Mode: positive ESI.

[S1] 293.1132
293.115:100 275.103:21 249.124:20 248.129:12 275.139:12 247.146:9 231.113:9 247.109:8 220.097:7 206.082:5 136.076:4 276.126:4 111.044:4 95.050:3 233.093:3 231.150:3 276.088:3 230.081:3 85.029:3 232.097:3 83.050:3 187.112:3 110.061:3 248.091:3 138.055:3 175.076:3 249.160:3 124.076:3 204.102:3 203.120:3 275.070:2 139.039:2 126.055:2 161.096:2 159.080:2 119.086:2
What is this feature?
The ion is C14H17N2O5+. Estimated probability 1.00. Observed at 1.1 min.
Peak assignments: 83.050 = C5H7O+; 85.029 = C4H5O2+; 95.050 = C6H7O+; 110.061 = C6H8NO+; 111.044 = C6H7O2+; 119.086 = C9H11+; 124.076 = C7H10NO+; 126.055 = C6H8NO2+; 136.076 = C8H10NO+; 138.055 = C7H8NO2+; 139.039 = C7H7O3+; 159.080 = C11H11O+; 161.096 = C11H13O+; 175.076 = C11H11O2+; 187.112 = C13H15O+; 204.102 = C12H14NO2+ (C2H3NO3 lost); 206.082 = C11H12NO3+ (C3H5NO2 lost); 220.097 = C12H14NO3+ (C2H3NO2 lost); 230.081 = C13H12NO3+ (CH5NO2 lost); 231.113 = C13H15N2O2+ (CH2O3 lost); 232.097 = C13H14NO3+ (CH3NO2 lost); 233.093 = C12H13N2O3+ (C2H4O2 lost); 247.109 = C13H15N2O3+ (CH2O2 lost); 249.124 = C13H17N2O3+ (CO2 lost); 275.103 = C14H15N2O4+ (H2O lost); 276.088 = C14H14NO5+ (NH3 lost); 293.115 = C14H17N2O5+ (precursor)

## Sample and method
Source given for the study: environmental samples
MS platform: Q Exactive
Preparation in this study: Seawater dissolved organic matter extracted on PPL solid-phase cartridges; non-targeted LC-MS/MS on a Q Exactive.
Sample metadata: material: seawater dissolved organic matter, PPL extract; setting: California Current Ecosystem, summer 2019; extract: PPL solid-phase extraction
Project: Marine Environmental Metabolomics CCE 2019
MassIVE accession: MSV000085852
